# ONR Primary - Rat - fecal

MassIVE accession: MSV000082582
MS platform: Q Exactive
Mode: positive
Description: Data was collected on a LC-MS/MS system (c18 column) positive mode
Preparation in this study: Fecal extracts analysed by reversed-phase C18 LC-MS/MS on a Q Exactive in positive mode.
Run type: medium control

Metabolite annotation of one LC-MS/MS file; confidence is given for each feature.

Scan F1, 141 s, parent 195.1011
58.066	15
105.070	10	C8H9+ (loss of C3H6O3)
107.049	100	C7H7O+ (loss of C4H8O2)
113.964	33
131.974	16
135.044	47	C8H7O2+ (loss of C3H8O)
135.080	43	C9H11O+ (loss of C2H4O2)
163.075	59	C10H11O2+ (loss of CH4O)
167.070	53	C9H11O3+ (loss of C2H4)
195.101	85	C11H15O3+ precursor
Result: Composition C11H15O3+; not identified further. Estimated probability 1.00.

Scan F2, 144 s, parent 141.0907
67.055	16	C5H7+ (loss of C3H6O2)
72.937	25
74.097	18
79.054	25	C6H7+ (loss of C2H6O2)
81.070	65	C6H9+ (loss of C2H4O2)
95.086	100	C7H11+ (loss of CH2O2)
105.070	14	C8H9+ (loss of 2 H2O)
113.964	24
123.080	37	C8H11O+ (loss of H2O)
141.091	15	C8H13O2+ precursor
Result: Composition C8H13O2+; not identified further. Estimated probability 1.00.

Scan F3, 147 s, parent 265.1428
93.070	51	C7H9+ (loss of C8H12O4)
105.070	52	C8H9+ (loss of C7H12O4)
119.086	64	C9H11+ (loss of C6H10O4)
135.081	87	C9H11O+ (loss of C6H10O3)
161.096	57	C11H13O+ (loss of C4H8O3)
175.076	100	C11H11O2+ (loss of C4H10O2)
187.112	55	C13H15O+ (loss of C2H6O3)
201.127	57	C14H17O+ (loss of CH2O2 + H2O)
247.096	57
265.142	100	C15H21O4+ precursor
Result: Composition C15H21O4+; not identified further. Estimated probability 1.00.

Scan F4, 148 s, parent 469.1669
153.018	20	C7H5O4+
161.060	20	C10H9O2+
178.063	27	C10H10O3+•
184.049	5	C10H9NaO2+•
193.086	16	C11H13O3+
215.068	26	C11H12NaO3+
289.103	6
291.121	4	C14H20NaO5+ (loss of C6H10O6)
394.124	18	C17H23NaO9+•
469.169	100	C20H30NaO11+ precursor
Result: Likely formula C20H30O11 ([M+Na]+, ion C20H30NaO11+). Estimated probability 0.98.
Candidates for C20H30O11 [M+Na]+, with the chance of each: COc1cc(C=CCOC2OC(CO)C(O)C(O)C2O)cc(OC)c1OC(CO)CO (in silico), p=0.15 | other, p=0.85

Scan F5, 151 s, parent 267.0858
105.033	4	C7H5O+ (loss of C6H10O5)
131.049	17	C9H7O+ (loss of C4H8O5)
133.029	6	C8H5O2+ (loss of C5H10O4)
151.075	4
159.081	5	C11H11O+ (loss of C2H4O5)
161.060	15	C10H9O2+ (loss of C3H6O4)
187.075	23	C12H11O2+ (loss of CH4O4)
193.049	100	C10H9O4+ (loss of C3H6O2)
205.086	12	C12H13O3+ (loss of CH2O3)
267.086	20	C13H15O6+ precursor
Result: Composition C13H15O6+; not identified further. Estimated probability 0.91.

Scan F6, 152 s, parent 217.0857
129.070	19	C10H9+ (loss of C3H4O3)
157.065	25	C11H9O+ (loss of C2H4O2)
160.052	20	C10H8O2+•
161.096	47	C11H13O+ (loss of C2O2)
172.052	23	C11H8O2+•
175.075	14	C11H11O2+ (loss of C2H2O)
187.076	59	C12H11O2+ (loss of CH2O)
189.091	21	C12H13O2+ (loss of CO)
199.075	32	C13H11O2+ (loss of H2O)
217.086	100	C13H13O3+ precursor
Result: Composition C13H13O3+; not identified further. Estimated probability 1.00.

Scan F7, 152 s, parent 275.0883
50.980	5
60.093	6
69.090	7
93.919	7
115.917	7
202.060	72	C10H11NaO3+•
207.755	7
254.867	8
275.088	100	C13H16NaO5+ precursor
Result: Composition C13H16NaO5+; not identified further. This ion alone may not settle the call. Estimated probability 0.96.

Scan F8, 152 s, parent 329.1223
69.034	4	C4H5O+
137.060	12	C8H9O2+ (loss of C7H12O6)
165.055	100	C9H9O3+ (loss of C6H12O5)
179.070	5	C10H11O3+ (loss of C5H10O5)
183.065	6	C9H11O4+ (loss of C6H10O4)
193.049	87	C10H9O4+ (loss of C5H12O4)
194.053	5
207.065	25	C11H11O4+ (loss of C4H10O4)
211.060	5	C10H11O5+ (loss of C5H10O3)
225.076	20	C11H13O5+ (loss of C4H8O3)
Result: Tentative composition C15H21O8+. Estimated probability 0.83.

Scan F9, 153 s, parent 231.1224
55.055	19	C4H7+ (loss of C7H12O5)
57.034	10	C3H5O+ (loss of C8H14O4)
69.070	19	C5H9+ (loss of C6H10O5)
83.086	100	C6H11+ (loss of C5H8O5)
111.080	54	C7H11O+ (loss of C4H8O4)
129.091	8	C7H13O2+ (loss of C4H6O3)
139.076	7	C8H11O2+ (loss of C3H8O3)
157.086	29	C8H13O3+ (loss of C3H6O2)
175.097	79	C8H15O4+ (loss of C3H4O)
231.122	40	C11H19O5+ precursor
Result: Composition C11H19O5+; not identified further. Estimated probability 0.99.
Candidates for C11H18O5 [M+H]+, with the chance of each: 8-(oxiran-2-ylmethoxy)-8-oxooctanoic acid, O=C(O)CCCCCCC(=O)OCC1CO1, p=0.24 | O=C1CCCCCCC(=O)OC(CO)CO1 (in silico), p=0.03 | other, p=0.73

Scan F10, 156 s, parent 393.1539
73.029	53	C3H5O2+
125.060	89	C7H9O2+
137.060	4
147.044	3
149.059	3
151.039	100	C8H7O3+
151.076	3
179.070	54	C10H11O3+
197.081	83	C10H13O4+ (loss of C10H12O4)
198.084	3
Result: Composition C20H25O8+; not identified further. Class: Organooxygen compounds. Estimated probability 1.00.

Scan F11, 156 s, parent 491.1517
205.047	100	C9H10NaO4+
266.076	18	C11H15NaO6+•
267.083	5	C11H16NaO6+
491.152	22	C22H28NaO11+ precursor
Result: Likely formula C22H28O11 ([M+Na]+, ion C22H28NaO11+). Estimated probability 0.98.
Candidates for C22H28O11 [M+Na]+, with the chance of each: COc1cc(C(=O)C(CO)Oc2c(OC)cc(C(O)C(O)CO)cc2OC)cc(OC)c1O (in silico), p=0.19 | other, p=0.81

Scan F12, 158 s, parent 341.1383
137.060	100	C8H9O2+
187.076	38	C12H11O2+ (loss of C8H10O3)
189.091	19	C12H13O2+ (loss of C8H8O3)
217.086	22	C13H13O3+ (loss of C7H8O2)
231.081	7	C17H11O+ (loss of C3H10O4)
263.106	16	C18H15O2+ (loss of C2H6O3)
271.096	14	C16H15O4+ (loss of C4H6O)
279.101	16	C18H15O3+ (loss of C2H6O2)
291.102	46	C19H15O3+ (loss of CH6O2)
323.126	37
Result: Composition C20H21O5+; not identified further. Estimated probability 1.00.

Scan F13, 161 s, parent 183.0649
53.039	4	C4H5+ (loss of C5H6O4)
67.055	3	C5H7+ (loss of C4H4O4)
95.049	65	C6H7O+ (loss of C3H4O3)
96.052	2
123.044	100	C7H7O2+ (loss of C2H4O2)
124.047	4
140.047	27	C7H8O3+•
155.070	31	C8H11O3+ (loss of CO)
167.070	8
183.065	8	C9H11O4+ precursor
Result: C9H10O4, seen as [M+H]+. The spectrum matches Syringaldehyde, c1(O)c(OC)cc(C=O)cc1OC (MSI level 2).

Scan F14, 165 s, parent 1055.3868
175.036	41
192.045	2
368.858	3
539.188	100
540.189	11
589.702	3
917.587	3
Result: No confident match or formula.

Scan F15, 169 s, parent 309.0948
81.034	16	C5H5O+
85.028	11	C4H5O2+
109.029	7	C6H5O2+
119.049	8	C8H7O+ (loss of C7H10O6)
147.044	100	C9H7O2+ (loss of C6H10O5)
148.047	7
227.143	6
277.067	5
291.086	13	C15H15O6+ (loss of H2O)
309.093	9	C15H17O7+ precursor
Result: Composition C15H17O7+; not identified further. Estimated probability 1.00.

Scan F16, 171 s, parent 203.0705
55.018	41	C3H3O+ (loss of C9H8O2)
91.054	37	C7H7+ (loss of C5H4O3)
105.070	12	C8H9+ (loss of C4H2O3)
119.086	13	C9H11+ (loss of C3O3)
147.080	61	C10H11O+ (loss of C2O2)
147.117	12
160.052	15	C10H8O2+•
175.075	62	C11H11O2+ (loss of CO)
185.060	18	C12H9O2+ (loss of H2O)
203.070	100	C12H11O3+ precursor
Result: Composition C12H11O3+; not identified further. Estimated probability 1.00.

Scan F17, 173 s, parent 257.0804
135.044	4	C8H7O2+ (loss of C7H6O2)
140.068	3
163.039	70	C9H7O3+ (loss of C6H6O)
164.043	5
229.086	100	C14H13O3+ (loss of CO)
230.089	8
257.081	48	C15H13O4+ precursor
Result: Composition C15H13O4+; not identified further. Estimated probability 1.00.

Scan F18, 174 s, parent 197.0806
91.054	71	C7H7+ (loss of C3H6O4)
109.065	10	C7H9O+ (loss of C3H4O3)
113.964	18
123.044	9	C7H7O2+ (loss of C3H6O2)
131.974	6
137.060	21	C8H9O2+ (loss of C2H4O2)
140.047	57	C7H8O3+•
155.070	100	C8H11O3+ (loss of C2H2O)
165.055	9	C9H9O3+ (loss of CH4O)
197.081	25	C10H13O4+ precursor
Result: Likely formula C10H12O4 ([M+H]+, ion C10H13O4+). Estimated probability 0.76.

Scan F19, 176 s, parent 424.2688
91.055	5	C7H7+
94.065	16	C6H8N+
107.049	13	C7H7O+
183.081	7	C13H11O+
194.154	7	C12H20NO+
310.216	5	C21H28NO+ (loss of C2H10O5)
328.226	8
346.238	8	C21H32NO3+ (loss of C2H6O3)
406.256	5
424.269	100	C23H38NO6+ precursor
Result: Tentative composition C23H38NO6+. Estimated probability 0.89.

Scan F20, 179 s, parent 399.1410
187.037	1	C9H8NaO3+
202.060	24	C10H11NaO3+•
203.064	2
233.117	1	C14H17O3+ (loss of C6H7NaO4)
399.142	100	C20H24NaO7+ precursor
Result: Likely formula C20H24O7 ([M+Na]+, ion C20H24NaO7+). Estimated probability 0.98.
Candidates for C20H24O7 [M+Na]+, with the chance of each: COc1cc(C(O)C(CO)Oc2ccc(C=CCO)cc2OC)ccc1O, p=0.39 | other, p=0.61

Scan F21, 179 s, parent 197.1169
91.054	95	C7H7+ (loss of C4H10O3)
107.086	39	C8H11+ (loss of C3H6O3)
109.065	35	C7H9O+ (loss of C4H8O2)
133.101	39	C10H13+ (loss of CH2O2 + H2O)
135.117	51	C10H15+ (loss of CH2O3)
137.060	65	C8H9O2+ (loss of C3H8O)
161.096	36	C11H13O+ (loss of 2 H2O)
165.055	29
179.107	100	C11H15O2+ (loss of H2O)
197.117	84	C11H17O3+ precursor
Result: Level 3: C11H16O3 | [M+H]+ | Loliolide or isomer | CC1(C)CC(O)CC2(C)OC(=O)C=C12

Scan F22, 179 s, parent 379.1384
167.070	13	C9H11O3+
179.070	22	C10H11O3+
181.049	77	C9H9O4+ (loss of C10H14O4)
181.086	9	C10H13O3+ (loss of C9H10O5)
207.065	100	C11H11O4+ (loss of C8H12O4)
208.069	3
269.081	3
273.112	7	C16H17O4+ (loss of C3H6O4)
301.106	8	C17H17O5+ (loss of C2H6O3)
333.134	12	C18H21O6+ (loss of CH2O2)
Result: Likely formula C19H22O8 ([M+H]+, ion C19H23O8+). Estimated probability 0.95.
Candidates for C19H22O8 [M+H]+, with the chance of each: COc1cc(C(=O)C(CO)c2cc(OC)c(O)c(OC)c2)cc(OC)c1O, p=0.19 | COc1cc(C(=O)C(CO)Oc2c(OC)cccc2OC)cc(OC)c1O, p=0.07 | other, p=0.74

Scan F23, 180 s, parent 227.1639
71.049	32	C4H7O+ (loss of C9H16O2)
99.080	41	C6H11O+ (loss of C7H12O2)
107.086	26	C8H11+ (loss of C5H12O3)
109.101	76	C8H13+ (loss of C5H10O3)
123.080	41	C8H11O+ (loss of C5H12O2)
125.096	95	C8H13O+ (loss of C5H10O2)
151.112	100	C10H15O+ (loss of C3H8O2)
169.122	30	C10H17O2+ (loss of C3H6O)
191.143	26	C13H19O+ (loss of 2 H2O)
209.154	50	C13H21O2+ (loss of H2O)
Result: Composition C13H23O3+; not identified further. Estimated probability 1.00.

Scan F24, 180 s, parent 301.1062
137.060	9	C8H9O2+ (loss of C9H8O3)
149.060	38	C9H9O2+ (loss of C8H8O3)
151.039	23	C8H7O3+ (loss of C9H10O2)
177.055	100	C10H9O3+ (loss of C7H8O2)
178.058	5
181.065	4
213.091	4	C14H13O2+ (loss of C3H4O3)
241.087	7	C15H13O3+ (loss of C2H4O2)
273.112	5
301.107	27	C17H17O5+ precursor
Result: Level 3: related to the [M+H]+ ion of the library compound, COc1ccc2c(c1)C(=O)CC(c1ccccc1)O2, with +CH2O2 (+46.0055 Da). 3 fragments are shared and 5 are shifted. Formula C17H16O5, [M+H]+. The scaffold is a hypothesis.

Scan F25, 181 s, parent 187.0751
88.022	13
91.054	7	C7H7+ (loss of C5H4O2)
119.049	8	C8H7O+ (loss of C4H4O)
131.085	18	C10H11+ (loss of C2O2)
140.115	6
144.057	10	C10H8O+•
145.101	8
159.081	28	C11H11O+ (loss of CO)
172.052	14	C11H8O2+•
187.075	100	C12H11O2+ precursor
Result: Composition C12H11O2+; not identified further. Estimated probability 1.00.

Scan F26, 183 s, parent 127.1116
67.055	29	C5H7+ (loss of C3H8O)
69.070	50	C5H9+ (loss of C3H6O)
71.049	10	C4H7O+ (loss of C4H8)
81.034	3
81.070	9	C6H9+ (loss of C2H6O)
84.960	4
109.028	6
109.101	100	C8H13+ (loss of H2O)
110.105	5
127.112	4	C8H15O+ precursor
Result: Composition C8H15O+; not identified further. Estimated probability 1.00.

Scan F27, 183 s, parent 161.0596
79.054	11	C6H7+ (loss of C4H2O2)
91.054	18	C7H7+ (loss of C3H2O2)
103.054	11	C8H7+ (loss of C2H2O2)
105.070	100	C8H9+ (loss of C2O2)
115.054	15	C9H7+ (loss of CH2O2)
119.086	14
133.065	56	C9H9O+ (loss of CO)
143.085	11
146.036	11	C9H6O2+•
161.060	99	C10H9O2+ precursor
Result: Composition C10H9O2+; not identified further. Estimated probability 1.00.

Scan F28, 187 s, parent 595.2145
175.036	100	C8H8NaO3+
202.059	7
219.064	15
277.002	4
385.125	27	C19H22NaO7+
399.145	23	C22H23O7+ (loss of C8H13NaO4)
595.215	75	C30H36NaO11+ precursor
Result: Likely formula C30H36O11 ([M+Na]+, ion C30H36NaO11+). Estimated probability 0.98.
Candidates for C30H36O11 [M+Na]+, with the chance of each: COc1cc(C(O)C(CO)Oc2ccc(C(O)C(CO)Oc3ccc(C=CCO)cc3OC)cc2OC)ccc1O (in silico), p=0.13 | COc1cc(C(O)C(CO)Oc2c(OC)cc(C3Oc4c(O)cc(CCCO)cc4C3CO)cc2OC)ccc1O (in silico), p=0.06 | COc1cc(C(O)C(CO)Oc2ccc(C3OC(c4ccc(O)c(OC)c4)C(CO)C3CO)cc2OC)ccc1O, p=0.03 | COc1ccc(C(O)C(CO)Oc2c(OC)cc(C3Oc4c(O)cc(CCCO)cc4C3CO)cc2OC)cc1O, p=0.03 | other, p=0.75

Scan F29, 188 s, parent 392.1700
121.065	19	C8H9O+
137.060	100	C8H9O2+
151.039	20	C8H7O3+
191.071	18	C11H11O3+
256.109	71	C16H16O3+•
270.089	12	C16H14O4+•
277.086	23	C18H13O3+ (loss of C2H13NO4)
285.112	32	C17H17O4+ (loss of C3H9NO3)
309.111	74	C19H17O4+ (loss of CH9NO3)
327.122	22	C19H19O5+ (loss of CH7NO2)
Result: Likely formula C20H22O7 ([M+NH4]+, ion C20H26NO7+). Estimated probability 0.91.

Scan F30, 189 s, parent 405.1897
107.049	8
131.049	5	C9H7O+
137.060	5	C8H9O2+
151.075	4
161.060	11	C10H9O2+
163.075	17	C10H11O2+
167.070	100	C9H11O3+
181.086	6
193.086	23	C11H13O3+
405.188	18	C22H29O7+ precursor
Result: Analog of Hexahydrocurcumin (COc1cc(CCC(=O)CC(O)CCc2ccc(O)c(OC)c2)ccc1O); mass difference +30.0106, +CH2O. 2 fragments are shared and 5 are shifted. That gives C22H28O7 ([M+H]+). The scaffold is a hypothesis.

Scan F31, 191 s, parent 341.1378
89.060	18
137.059	100	C8H9O2+
161.060	48	C10H9O2+ (loss of C10H12O3)
175.076	56	C11H11O2+ (loss of C9H10O3)
187.075	74	C12H11O2+ (loss of C8H10O3)
217.086	90	C13H13O3+ (loss of C7H8O2)
291.102	44	C19H15O3+ (loss of CH6O2)
297.111	17	C18H17O4+ (loss of C2H4O)
309.111	18	C19H17O4+ (loss of CH4O)
323.127	37	C20H19O4+ (loss of H2O)
Result: Composition C20H21O5+; not identified further. Estimated probability 1.00.

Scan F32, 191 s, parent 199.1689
67.055	68	C5H7+ (loss of C7H16O2)
71.049	55	C4H7O+ (loss of C8H16O)
74.097	78
81.070	65	C6H9+ (loss of C6H14O2)
85.065	94	C5H9O+ (loss of C7H14O)
91.054	38	C7H7+ (loss of C5H16O2)
95.086	78	C7H11+ (loss of C5H12O2)
107.086	72	C8H11+ (loss of C4H12O2)
109.101	100	C8H13+ (loss of C4H10O2)
163.148	73	C12H19+ (loss of 2 H2O)
Result: Likely formula C12H22O2 ([M+H]+, ion C12H23O2+). Estimated probability 0.94.

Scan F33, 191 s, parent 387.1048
167.071	3
177.016	4	C7H6NaO4+
192.039	100	C8H9NaO4+•
193.045	8
203.070	8	C12H11O3+ (loss of C6H9NaO5)
215.070	3
387.104	23	C18H20NaO8+ precursor
Result: Likely formula C18H20O8 ([M+Na]+, ion C18H20NaO8+). Estimated probability 0.99.

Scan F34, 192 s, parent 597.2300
167.070	9	C9H11O3+
173.060	12	C11H9O2+
175.037	28	C8H8NaO3+
204.076	6
205.047	100	C9H10NaO4+
205.086	24	C12H13O3+
217.086	9	C13H13O3+
219.064	10	C10H12NaO4+
399.142	6	C20H24NaO7+ (loss of C10H14O4)
597.232	23	C30H38NaO11+ precursor
Result: Likely formula C30H38O11 ([M+Na]+, ion C30H38NaO11+). Estimated probability 0.90.

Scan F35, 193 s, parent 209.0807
55.018	84	C3H3O+ (loss of C8H10O3)
103.054	22	C8H7+ (loss of C3H6O4)
121.065	32	C8H9O+ (loss of C3H4O3)
131.049	19	C9H7O+ (loss of C2H6O3)
145.028	40	C9H5O2+ (loss of C2H8O2)
149.060	49	C9H9O2+ (loss of C2H4O2)
153.055	16	C8H9O3+ (loss of C3H4O)
177.055	100	C10H9O3+ feruloyl acylium
191.070	51	C11H11O3+ (loss of H2O)
209.081	67	C11H13O4+ precursor
Result: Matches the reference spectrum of Sinapaldehyde. Formula C11H12O4, ion [M+H]+, structure COc1cc(C=CC=O)cc(OC)c1O.

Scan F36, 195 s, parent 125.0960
55.018	12	C3H3O+ (loss of C5H10)
55.055	73	C4H7+ (loss of C4H6O)
67.055	15	C5H7+ (loss of C3H6O)
69.070	20	C5H9+ (loss of C3H4O)
79.054	21	C6H7+ (loss of C2H6O)
81.070	42	C6H9+ (loss of C2H4O)
84.960	30
97.101	40	C7H13+ (loss of CO)
107.086	20	C8H11+ (loss of H2O)
125.096	100	C8H13O+ precursor
Result: Composition C8H13O+; not identified further. Estimated probability 1.00.

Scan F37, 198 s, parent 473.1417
217.047	18	C10H10NaO4+
218.056	14	C10H11NaO4+•
219.063	6	C10H12NaO4+
231.063	19	C11H12NaO4+
247.058	5	C11H12NaO5+
248.065	95	C11H13NaO5+•
249.072	13
441.147	5
443.132	15	C21H24NaO9+ (loss of CH2O)
473.140	100	C22H26NaO10+ precursor
Result: Composition C22H26NaO10+; not identified further. Estimated probability 0.99.

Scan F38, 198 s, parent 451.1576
137.060	100	C8H9O2+
153.055	33	C8H9O3+
165.055	21	C9H9O3+
167.070	13	C9H11O3+
181.050	57	C9H9O4+
207.066	14	C11H11O4+
208.073	55	C11H12O4+•
225.076	50	C11H13O5+
226.084	32	C11H14O5+•
272.104	14	C16H16O4+•
Result: Composition C22H27O10+; not identified further. Estimated probability 0.99.
